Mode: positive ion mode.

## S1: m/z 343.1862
70.0655, 17 <C4H8N+>
72.0811, 7 <C4H10N+>
84.0810, 11 <C5H10N+>
86.0966, 12 <C5H12N+>
89.0599, 4 <C4H9O2+>
110.0715, 6
116.0708, 25 <C5H10NO2+>
127.0394, 6 <C6H7O3+>
129.1025, 4 <C6H13N2O+>
133.0862, 3 <C6H13O3+>
156.0769, 4
183.1133, 9 <C9H15N2O2+>
201.1240, 4 <C9H17N2O3+>
213.1235, 6 <C10H17N2O3+>
251.1756, 5 <C14H23N2O2+ (loss of C2H4O4)>
297.1811, 38 <C15H25N2O4+ (loss of CH2O2)>
298.1862, 4
343.1864, 100 <precursor>
Result: Ion formula probably C16H27N2O6+. Estimated probability 0.78. Elutes at 39 s.

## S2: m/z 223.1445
84.0809, 7 <C5H10N+>
87.0441, 7 <C4H7O2+>
108.0445, 3 <C6H6NO+>
118.0653, 4 <C8H8N+>
120.0810, 56 <C8H10N+>
121.0844, 5
130.0866, 3 <C6H12NO2+ (loss of C6H7N)>
134.0968, 3 <C9H12N+ (loss of C3H7NO2)>
137.1077, 19 <C8H13N2+ (loss of C4H6O2)>
155.9749, 3
162.0550, 15
164.0707, 8 <C9H10NO2+ (loss of C3H9N)>
165.0744, 2
178.0502, 5
178.0866, 4 <C10H12NO2+ (loss of C2H7N)>
200.9729, 2
206.0453, 2
223.1442, 100 <precursor>
Result: Ion formula C12H19N2O2+; adduct and structure open. Estimated probability 0.97. Elutes at 39 s.

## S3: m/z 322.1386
70.0655, 13 <C4H8N+>
81.0336, 7 <C5H5O+>
84.0809, 12 <C5H10N+>
86.0966, 12 <C5H12N+>
95.0492, 7 <C6H7O+>
111.0443, 12 <C6H7O2+>
116.0709, 7 <C5H10NO2+>
216.1129, 9 <C12H14N3O+>
232.1083, 22 <C12H14N3O2+ (loss of C3H6O3)>
244.1081, 34 <C13H14N3O2+ (loss of C2H6O3)>
258.1349, 13
262.1188, 100 <C13H16N3O3+ (loss of C2H4O2)>
263.1224, 16
268.1079, 6 <C15H14N3O2+ (loss of 3 H2O)>
286.1191, 13 <C15H16N3O3+ (loss of 2 H2O)>
286.1305, 8
304.1275, 23
322.1409, 22 <precursor>
Result: Likely formula C15H19N3O5 ([M+H]+, ion C15H20N3O5+). Estimated probability 0.91. Elutes at 40 s.

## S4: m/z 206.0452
80.0497, 13
99.0078, 3
100.0758, 3
107.0493, 5 <C7H7O+ (loss of C3HNO3)>
108.0445, 100 <C6H6NO+ (loss of C4H2O3)>
109.0479, 7
132.0446, 2
136.0396, 2
142.0867, 3
160.0395, 12 <C9H6NO2+ (loss of CH2O2)>
160.0971, 2
162.0551, 3
178.0502, 19 <C9H8NO3+ (loss of CO)>
179.0535, 2
206.0450, 9 <precursor>
Result: Ion formula C10H8NO4+; adduct and structure open. Estimated probability 0.99. Elutes at 42 s.

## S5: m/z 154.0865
72.9374, 7
93.0573, 2
95.0604, 4
108.0809, 7 <C7H10N+ (loss of CH2O2)>
109.0648, 2
109.9589, 4
110.0602, 2
113.9639, 14
126.0916, 4 <C7H12NO+ (loss of CO)>
130.0171, 2
131.9746, 2
136.0761, 93 <C8H10NO+ (loss of H2O)>
137.0602, 3
137.0714, 4
137.0794, 8
138.0190, 39
149.9618, 2
154.0865, 100 <precursor>
Result: Ion formula C8H12NO2+; adduct and structure open. Estimated probability 1.00. Elutes at 42 s.
Structure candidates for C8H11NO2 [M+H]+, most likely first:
  6% 4-Deoxypyridoxine, Cc1ncc(CO)c(C)c1O
  4% 2-(hydroxymethyl)-3,5-dimethyl-3H-pyridin-4-one, CC1=CN=C(CO)C(C)C1=O
  90% something else

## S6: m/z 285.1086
70.0655, 21 <C4H8N+>
72.0811, 15 <C4H10N+>
84.0809, 58 <C5H10N+>
116.0708, 26 <C5H10NO2+>
130.0866, 18 <C6H12NO2+>
136.0761, 21 <C8H10NO+>
156.0809, 17 <C11H10N+>
180.0658, 44 <C9H10NO3+>
182.0816, 32 <C9H12NO3+>
183.1130, 17 <C9H15N2O2+>
207.0770, 19 <C10H11N2O3+ (loss of C2H6O3)>
208.0608, 100 <C10H10NO4+ (loss of C2H7NO2)>
209.0643, 14
222.0763, 32 <C11H12NO4+ (loss of CH5NO2)>
225.0870, 38 <C10H13N2O4+ (loss of C2H4O2)>
232.0607, 34 <C12H10NO4+ (loss of 2 H2O + NH3)>
250.0712, 84 <C12H12NO5+ (loss of H2O + NH3)>
267.1706, 18
Result: Ion formula C12H17N2O6+; adduct and structure open. Estimated probability 0.99. Elutes at 43 s.

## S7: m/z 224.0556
80.0497, 9 <C5H6N+>
84.0809, 3
108.0445, 100 <C6H6NO+>
109.0479, 6
123.0442, 5 <C7H7O2+>
125.0711, 3
136.0397, 3
160.0394, 11 <C9H6NO2+ (loss of CH2O2 + H2O)>
162.0549, 4 <C9H8NO2+ (loss of CH2O3)>
165.0548, 2
177.1105, 5
178.0502, 34 <C9H8NO3+ (loss of CH2O2)>
178.0865, 3
179.0534, 3
180.0656, 3
196.0608, 3
206.0451, 22 <C10H8NO4+ (loss of H2O)>
207.1133, 3
Result: Ion formula C10H10NO5+; adduct and structure open. Estimated probability 0.98. Elutes at 43 s.
Structure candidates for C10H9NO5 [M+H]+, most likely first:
  10% O=Cc1ccc2n1C(CC(=O)O)C(=O)OC2 (in silico)
  3% O=C1C=CC(=NC(CC(=O)O)C(=O)O)C=C1 (in silico)
  87% something else

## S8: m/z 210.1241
87.0442, 4 <C4H7O2+>
94.0652, 2
119.0165, 3
135.0918, 3
147.0919, 3
151.0868, 3
163.0867, 9 <C9H11N2O+ (loss of CH5NO)>
164.0705, 4
165.1025, 7 <C9H13N2O+ (loss of CH3NO)>
175.0869, 18 <C10H11N2O+ (loss of H2O + NH3)>
184.1198, 3
192.0660, 4
193.0614, 2
193.0977, 100 <C10H13N2O2+ (loss of NH3)>
194.0819, 4
194.1011, 12
210.1240, 35 <precursor>
Result: Ion formula C10H16N3O2+; adduct and structure open. Estimated probability 0.99. Elutes at 43 s.

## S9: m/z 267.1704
57.0704, 2 <C4H9+>
67.0546, 6 <C5H7+>
84.0809, 2 <C5H10N+>
85.0649, 26 <C5H9O+>
95.0492, 2
96.0445, 3 <C5H6NO+>
121.0651, 2 <C8H9O+>
123.0443, 3 <C7H7O2+>
137.1077, 43 <C8H13N2+>
138.1111, 3
140.0710, 2 <C7H10NO2+>
148.0972, 2 <C6H14NO3+>
165.0549, 2 <C9H9O3+>
181.0974, 2 <C9H13N2O2+ (loss of C5H10O)>
206.1179, 10 <C12H16NO2+ (loss of C2H7NO)>
221.1650, 8 <C13H21N2O+ (loss of CH2O2)>
237.1598, 2 <C13H21N2O2+ (loss of CH2O)>
267.1705, 100 <precursor>
Result: Ion formula C14H23N2O3+; adduct and structure open. Estimated probability 0.98. Elutes at 43 s.

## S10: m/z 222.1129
70.0655, 9 <C4H8N+>
108.0445, 41 <C6H6NO+>
112.0871, 5
119.0732, 4
137.1076, 4
138.0553, 5 <C7H8NO2+ (loss of C5H8O)>
149.0600, 7 <C9H9O2+ (loss of C3H7NO)>
158.0966, 18 <C11H12N+ (loss of CH2O2 + H2O)>
160.0395, 5 <C9H6NO2+ (loss of C3H10O)>
162.0552, 5 <C9H8NO2+ (loss of C3H8O)>
165.1025, 7
176.1073, 100 <C11H14NO+ (loss of CH2O2)>
177.1106, 15
178.0501, 16 <C9H8NO3+ (loss of C3H8)>
200.9726, 3
206.0452, 10
206.1179, 41
222.1127, 18 <precursor>
Result: Likely formula C12H15NO3 ([M+H]+, ion C12H16NO3+). Estimated probability 0.91. Elutes at 44 s.
Structure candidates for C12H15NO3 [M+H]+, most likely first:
  10% 2-(2-oxopropylamino)-3-phenylpropanoic acid, CC(=O)CNC(Cc1ccccc1)C(=O)O
  5% 2-(cyclopropylamino)-3-(4-hydroxyphenyl)propanoic acid, O=C(O)C(Cc1ccc(O)cc1)NC1CC1
  85% something else

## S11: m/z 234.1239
70.0655, 10 <C4H8N+>
74.0603, 20 <C3H8NO+>
84.0809, 10 <C5H10N+>
86.0965, 19 <C5H12N+>
87.0442, 10 <C4H7O2+>
120.0810, 7 <C8H10N+>
125.0236, 36
131.0609, 14 <C8H7N2+>
133.0319, 5
140.1072, 6 <C8H14NO+ (loss of C4H2N2O)>
146.0273, 7
181.1335, 6
192.0329, 5
193.1344, 8
193.9310, 8
217.0974, 100 <C12H13N2O2+ (loss of NH3)>
218.0675, 12
234.1236, 80 <precursor>
Result: Ion formula C12H16N3O2+; adduct and structure open. Estimated probability 0.93. Elutes at 45 s.

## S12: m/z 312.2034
70.0655, 6 <C4H8N+>
84.0809, 5 <C5H10N+>
140.0708, 4 <C7H10NO2+>
163.1231, 31 <C10H15N2+>
164.1264, 4
205.1451, 4 <C11H17N4+>
216.1497, 3 <C13H18N3+ (loss of CH8N2O3)>
217.1338, 8 <C13H17N2O+ (loss of CH9N3O2)>
222.1715, 22 <C11H20N5+ (loss of C3H6O3)>
235.1443, 7 <C13H19N2O2+ (loss of CH7N3O)>
253.1548, 28 <C13H21N2O3+ (loss of CH5N3)>
254.1583, 4
260.1396, 15
269.1133, 4
278.1502, 7
294.1927, 3 <C14H24N5O2+ (loss of H2O)>
295.1769, 6 <C14H23N4O3+ (loss of NH3)>
312.2033, 100 <precursor>
Result: C14H26N5O3+ fits the precursor and fragments; [M+H]+ of C14H25N5O3. Structure not assigned. Elutes at 46 s.

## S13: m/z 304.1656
70.0655, 12 <C4H8N+>
84.0809, 100 <C5H10N+>
86.0966, 21 <C5H12N+>
98.0965, 25 <C6H12N+>
127.0392, 8 <C6H7O3+>
128.0709, 19 <C6H10NO2+>
130.0866, 39 <C6H12NO2+>
132.1022, 9 <C6H14NO2+>
142.0866, 32 <C7H12NO2+>
159.0917, 23 <C10H11N2+>
159.1128, 14 <C7H15N2O2+>
169.0973, 10 <C8H13N2O2+>
175.0868, 11 <C10H11N2O+>
199.1080, 11 <C9H15N2O3+>
241.1335, 20 <C15H17N2O+ (loss of CH5NO2)>
245.1131, 9
286.1548, 28 <C16H20N3O2+ (loss of H2O)>
304.1656, 48 <precursor>
Result: Likely formula C16H21N3O3 ([M+H]+, ion C16H22N3O3+). Estimated probability 0.96. Elutes at 46 s.

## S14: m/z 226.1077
70.0655, 20 <C4H8N+>
84.0809, 19 <C5H10N+>
116.0708, 10 <C5H10NO2+>
121.0889, 16 <C8H11N+•>
122.0967, 36 <C8H12N+>
126.0554, 15 <C6H8NO2+>
134.0968, 34 <C9H12N+ (loss of C2H4O4)>
150.0918, 12 <C9H12NO+ (loss of C2H4O3)>
152.0708, 24 <C8H10NO2+ (loss of C3H6O2)>
161.1076, 15
179.1184, 29
180.0659, 17 <C9H10NO3+ (loss of C2H6O)>
180.1022, 33 <C10H14NO2+ (loss of CH2O2)>
181.1450, 15
182.0815, 13 <C9H12NO3+ (loss of C2H4O)>
208.0971, 25 <C11H14NO3+ (loss of H2O)>
209.1291, 12
226.1075, 100 <precursor>
Result: Likely formula C11H15NO4 ([M+H]+, ion C11H16NO4+). Estimated probability 0.91. Elutes at 48 s.

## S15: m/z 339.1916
70.0654, 8 <C4H8N+>
84.0809, 100 <C5H10N+>
86.0966, 7 <C5H12N+>
116.0707, 5 <C5H10NO2+>
120.0810, 9 <C8H10N+>
130.0866, 60 <C6H12NO2+>
131.0898, 5
146.0604, 17 <C9H8NO+>
147.0443, 6 <C9H7O2+>
177.1024, 6 <C10H13N2O+>
192.1023, 18 <C11H14NO2+>
194.0814, 4 <C10H12NO3+>
210.1124, 5 <C11H16NO3+>
226.0800, 15
276.1596, 14 <C16H22NO3+ (loss of CH5NO2)>
293.0810, 4
321.1808, 9 <C17H25N2O4+ (loss of H2O)>
339.1914, 73 <precursor>
Result: Likely formula C17H26N2O5 ([M+H]+, ion C17H27N2O5+). Estimated probability 0.81. Elutes at 49 s.

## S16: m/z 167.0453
69.0702, 2
84.9598, 30
94.0288, 2
102.9704, 3
104.0132, 2
112.0395, 2
120.0810, 18
121.0843, 3
122.0239, 5 <C6H4NO2+ (loss of CH3NO)>
140.0346, 93 <C6H6NO3+ (loss of HCN)>
140.0710, 3
141.0379, 6
167.0453, 100 <precursor>
Result: Likely formula C7H6N2O3 ([M+H]+, ion C7H7N2O3+). Class: Pyridines and derivatives. Estimated probability 0.98. Elutes at 49 s.
Structure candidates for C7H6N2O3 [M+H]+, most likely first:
  12% 6-carbamoylpyridine-2-carboxylic acid, NC(=O)c1cccc(C(=O)O)n1
  8% 2-carbamoylpyridine-4-carboxylic acid, NC(=O)c1cc(C(=O)O)ccn1
  80% something else

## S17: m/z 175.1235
55.0184, 7
70.0655, 6 <C4H8N+>
87.0442, 6
94.0653, 6 <C6H8N+ (loss of C5H7N)>
106.9922, 8
113.0713, 4
116.0709, 4
125.0029, 9
128.9511, 9
130.0866, 3
132.0481, 4
135.9458, 4
148.1124, 45 <C10H14N+ (loss of HCN)>
149.1156, 5
158.0027, 3
158.0967, 12 <C11H12N+ (loss of NH3)>
159.0766, 10
175.1234, 100 <precursor>
Result: Ion formula C11H15N2+; adduct and structure open. May be an in-source fragment. Estimated probability 0.98. Elutes at 50 s.

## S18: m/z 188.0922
61.0289, 27 <C2H5O2+>
70.0655, 29 <C4H8N+>
72.0447, 30 <C3H6NO+>
72.0811, 7 <C4H10N+>
86.0966, 11 <C5H12N+>
91.0391, 38 <C3H7O3+ (loss of C5H7NO)>
96.0809, 10 <C6H10N+ (loss of C2H4O4)>
112.0759, 48 <C6H10NO+ (loss of C2H4O3)>
114.0916, 24 <C6H12NO+ (loss of C2H2O3)>
116.0709, 6 <C5H10NO2+ (loss of C3H4O2)>
124.0760, 31 <C7H10NO+ (loss of CH2O2 + H2O)>
132.1023, 7 <C6H14NO2+ (loss of C2O2)>
142.0325, 9
142.0866, 100 <C7H12NO2+ (loss of CH2O2)>
143.0900, 8
146.0604, 12
160.0970, 14 <C7H14NO3+ (loss of CO)>
188.0922, 38 <precursor>
Result: Ion formula C8H14NO4+; adduct and structure open. Estimated probability 0.98. Elutes at 52 s.

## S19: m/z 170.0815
79.0545, 5 <C6H7+ (loss of C2H5NO3)>
81.0701, 7 <C6H9+ (loss of C2H3NO3)>
88.9527, 5
96.0808, 12 <C6H10N+ (loss of C2H2O3)>
97.0650, 5 <C6H9O+ (loss of C2H3NO2)>
107.0491, 4 <C7H7O+ (loss of CH5NO2)>
107.9601, 5
110.0603, 65 <C6H8NO+ (loss of C2H4O2)>
111.0442, 5 <C6H7O2+ (loss of C2H5NO)>
111.0636, 4
124.0760, 78 <C7H10NO+ (loss of CH2O2)>
125.0792, 7
130.9669, 6
134.0606, 5 <C8H8NO+ (loss of 2 H2O)>
148.9773, 8
151.0869, 12
152.0709, 43 <C8H10NO2+ (loss of H2O)>
170.0815, 100 <precursor>
Result: Ion formula C8H12NO3+; adduct and structure open. Estimated probability 0.99. Elutes at 52 s.

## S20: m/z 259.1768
57.0704, 4 <C4H9+>
60.0561, 5
70.0655, 15 <C4H8N+>
72.0811, 4 <C4H10N+>
84.0810, 22
86.0966, 7 <C5H12N+>
112.0871, 7 <C5H10N3+>
113.0711, 5 <C5H9N2O+>
115.0868, 12 <C5H11N2O+>
116.0708, 13 <C5H10NO2+>
130.0866, 17
158.0926, 31 <C6H12N3O2+>
175.1193, 21 <C6H15N4O2+ (loss of C5H8O)>
175.1444, 15
199.1446, 9 <C10H19N2O2+ (loss of CH4N2O)>
200.1287, 19 <C10H18NO3+ (loss of CH5N3)>
242.1501, 16 <C11H20N3O3+ (loss of NH3)>
259.1768, 100 <precursor>
Result: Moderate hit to Arg-C5:0, CCCCC(=O)NC(CCCNC(=N)N)C(=O)O; C11H22N4O3 as [M+H]+. The formula is firmer than the structure. Elutes at 53 s.

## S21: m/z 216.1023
70.0655, 10 <C4H8N+>
72.0811, 3
93.0700, 4 <C7H9+>
96.0445, 24 <C5H6NO+>
101.0235, 3
116.0708, 4
121.0651, 100 <C8H9O+ (loss of C5H5NO)>
122.0684, 8
170.0814, 4
172.1696, 2
181.0862, 2
198.0766, 21
199.0798, 2
216.1021, 20 <precursor>
Result: Ion formula C13H14NO2+; adduct and structure open. Estimated probability 1.00. Elutes at 53 s.

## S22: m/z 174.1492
70.0655, 13 <C4H8N+>
71.0859, 10 <C5H11+>
86.0601, 34 <C4H8NO+ (loss of C5H12O)>
87.0442, 75 <C4H7O2+ (loss of C5H13N)>
88.1122, 17 <C5H14N+ (loss of C4H6O2)>
106.9921, 14
114.0552, 9
116.0707, 10 <C5H10NO2+ (loss of C4H10)>
125.0028, 18
128.0709, 21
128.1072, 8 <C7H14NO+ (loss of C2H6O)>
130.0865, 7 <C6H12NO2+ (loss of C3H8)>
139.0395, 11
156.0114, 7
156.1385, 13 <C9H18NO+ (loss of H2O)>
158.0030, 9
159.0766, 9
174.1492, 100 <precursor>
Result: Likely formula C9H19NO2 ([M+H]+, ion C9H20NO2+). Estimated probability 0.92. Elutes at 54 s.
Structure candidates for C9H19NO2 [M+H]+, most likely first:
  29% 4-(pentylamino)butanoic acid, CCCCCNCCCC(=O)O
  4% 4-(pentan-2-ylamino)butanoic acid, CCCC(C)NCCCC(=O)O
  3% 2-methyl-2-(3-methylbutylamino)propanoic acid, CC(C)CCNC(C)(C)C(=O)O
  64% something else

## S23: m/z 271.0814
101.0234, 27 <C4H5O3+>
123.0443, 19 <C7H7O2+>
127.0393, 35 <C6H7O3+>
137.0601, 13 <C8H9O2+>
151.0392, 42 <C8H7O3+>
153.0549, 25 <C8H9O3+>
165.0549, 100 <C9H9O3+>
169.0497, 19 <C8H9O4+>
179.0706, 41 <C10H11O3+ (loss of C2H4O4)>
183.0656, 56 <C9H11O4+ (loss of C3H4O3)>
193.0501, 39 <C10H9O4+ (loss of C2H6O3)>
207.0656, 45 <C11H11O4+ (loss of CH2O2 + H2O)>
211.0605, 16 <C10H11O5+ (loss of C2H4O2)>
225.0759, 59 <C11H13O5+ (loss of CH2O2)>
235.0602, 57 <C12H11O5+ (loss of 2 H2O)>
243.0864, 13 <C11H15O6+ (loss of CO)>
253.0708, 49 <C12H13O6+ (loss of H2O)>
271.0814, 17 <precursor>
Result: Ion formula C12H15O7+; adduct and structure open. Estimated probability 1.00. Elutes at 56 s.

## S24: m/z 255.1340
84.0809, 59 <C5H10N+>
89.0598, 8 <C4H9O2+>
126.0553, 9 <C6H8NO2+>
130.0867, 24 <C6H12NO2+>
148.1125, 13 <C10H14N+>
150.0916, 100 <C9H12NO+>
151.0949, 11
154.0839, 9
167.1181, 16 <C9H15N2O+ (loss of C3H4O3)>
175.1234, 17 <C11H15N2+ (loss of CH4O4)>
191.1184, 21 <C11H15N2O+ (loss of CH2O2 + H2O)>
192.1022, 12 <C11H14NO2+ (loss of CH5NO2)>
209.1288, 13 <C11H17N2O2+ (loss of CH2O2)>
213.1237, 80 <C10H17N2O3+ (loss of C2H2O)>
214.1272, 10
227.1391, 19 <C11H19N2O3+ (loss of CO)>
237.1236, 11 <C12H17N2O3+ (loss of H2O)>
255.1337, 96 <precursor>
Result: Likely formula C12H18N2O4 ([M+H]+, ion C12H19N2O4+). Class: Carboxylic acids and derivatives. Estimated probability 0.86. Elutes at 57 s.

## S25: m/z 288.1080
72.0811, 27
84.0810, 12
105.0700, 13 <C8H9+>
143.1182, 42
151.0392, 20 <C8H7O3+>
152.0708, 25 <C8H10NO2+>
165.0549, 73 <C9H9O3+>
169.0497, 12 <C8H9O4+>
179.0706, 15 <C10H11O3+>
183.0656, 34 <C9H11O4+>
193.0501, 32 <C10H9O4+ (loss of C2H9NO3)>
207.0656, 20 <C11H11O4+ (loss of CH7NO3)>
225.0759, 44 <C11H13O5+ (loss of CH5NO2)>
235.0603, 37 <C12H11O5+ (loss of 2 H2O + NH3)>
243.0864, 21 <C11H15O6+ (loss of CH3NO)>
253.0708, 69 <C12H13O6+ (loss of H2O + NH3)>
271.0814, 100 <C12H15O7+ (loss of NH3)>
272.0846, 13
Result: Ion formula C12H18NO7+; adduct and structure open. Estimated probability 0.99. Elutes at 57 s.

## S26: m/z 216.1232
72.0811, 31 <C4H10N+>
84.0446, 35 <C4H6NO+>
84.0810, 14 <C5H10N+>
86.0966, 17 <C5H12N+>
96.0446, 10 <C5H6NO+>
97.0285, 14 <C5H5O2+>
114.0552, 62 <C5H8NO2+>
116.0709, 13 <C5H10NO2+>
121.0651, 35 <C8H9O+ (loss of C2H9NO3)>
129.1024, 17
130.0503, 35 <C5H8NO3+ (loss of C5H10O)>
142.0502, 100 <C6H8NO3+ (loss of C4H10O)>
144.0811, 34 <C10H10N+ (loss of H8O4)>
144.1025, 11 <C7H14NO2+ (loss of C3H4O2)>
170.1542, 55
198.0766, 16
198.1131, 71 <C10H16NO3+ (loss of H2O)>
216.1231, 43 <precursor>
Result: Likely formula C10H17NO4 ([M+H]+, ion C10H18NO4+). Estimated probability 0.95. Elutes at 58 s.
Structure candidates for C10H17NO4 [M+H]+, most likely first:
  42% CC(C)(O)CCN1C(=O)CCC1C(=O)O
  58% something else

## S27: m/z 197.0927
70.0656, 15 <C4H8N+>
84.0809, 13 <C5H10N+>
95.0493, 13 <C6H7O+>
123.0922, 16 <C7H11N2+ (loss of C2H2O3)>
133.0767, 12 <C8H9N2+ (loss of CH2O2 + H2O)>
134.0604, 20 <C8H8NO+ (loss of CH5NO2)>
136.0760, 37 <C8H10NO+ (loss of CH3NO2)>
140.0459, 30
151.0868, 86 <C8H11N2O+ (loss of CH2O2)>
152.0709, 27 <C8H10NO2+ (loss of CH3NO)>
153.1025, 83 <C8H13N2O+ (loss of CO2)>
158.0033, 14
161.0714, 18 <C9H9N2O+ (loss of 2 H2O)>
174.9855, 15
179.0819, 62 <C9H11N2O2+ (loss of H2O)>
179.1187, 16
180.0658, 56 <C9H10NO3+ (loss of NH3)>
197.0926, 100 <precursor>
Result: Likely formula C9H12N2O3 ([M+H]+, ion C9H13N2O3+). Estimated probability 0.72. Elutes at 59 s.

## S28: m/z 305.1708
82.0654, 5 <C5H8N+>
84.0810, 8 <C5H10N+>
86.0966, 9 <C5H12N+>
100.0758, 100 <C5H10NO+>
101.0791, 4
116.0708, 11 <C5H10NO2+>
128.0708, 5 <C6H10NO2+>
130.0867, 6 <C6H12NO2+>
132.1022, 12 <C6H14NO2+>
144.0811, 5 <C10H10N+>
146.0815, 79 <C6H12NO3+>
147.0847, 4
151.0757, 8 <C9H11O2+>
157.0610, 10 <C6H9N2O3+>
259.1655, 32 <C12H23N2O4+ (loss of CH2O2)>
277.0272, 7
287.1606, 9 <C13H23N2O5+ (loss of H2O)>
305.1710, 19 <precursor>
Result: Likely formula C13H24N2O6 ([M+H]+, ion C13H25N2O6+). Class: Carboxylic acids and derivatives. Estimated probability 0.97. Elutes at 67 s.
Structure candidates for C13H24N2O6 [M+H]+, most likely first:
  5% CCC(C)C(NC(=O)C(NC(C)C(=O)O)C(C)O)C(=O)O (in silico)
  5% CCC(C)C(NC(=O)C(C)NC(C(=O)O)C(C)O)C(=O)O (in silico)
  90% something else

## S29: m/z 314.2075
70.0655, 5 <C4H8N+>
72.0811, 5 <C4H10N+>
84.0810, 31 <C5H10N+>
86.0967, 2 <C5H12N+>
95.0605, 9 <C5H7N2+>
110.0715, 46 <C5H8N3+>
111.0748, 3
112.0872, 6 <C5H10N3+>
116.0709, 7 <C5H10NO2+>
130.0866, 9
156.0770, 18 <C6H10N3O2+>
186.0918, 28
253.1918, 2 <C14H25N2O2+ (loss of CH3NO2)>
268.2021, 29 <C14H26N3O2+ (loss of CH2O2)>
269.2057, 4
270.1485, 2
270.2181, 3 <C14H28N3O2+ (loss of CO2)>
314.2076, 100 <precursor>
Result: Level 3: related to the [M+H]+ ion of a known compound, CCCCCCCCC(=O)NC(Cc1c[nH]cn1)C(=O)O, with +H2O (+18.0106 Da). Ion formula C15H28N3O4+. The link is tentative. Elutes at 67 s.

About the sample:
Organism: Homo sapiens
MS platform: Q Exactive
Study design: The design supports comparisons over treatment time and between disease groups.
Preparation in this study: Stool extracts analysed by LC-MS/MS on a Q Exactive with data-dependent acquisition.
Time: week 2
Clinical group: ulcerative colitis
Material: feces
Project: Untargeted Metabolomics Samples UCSD
MassIVE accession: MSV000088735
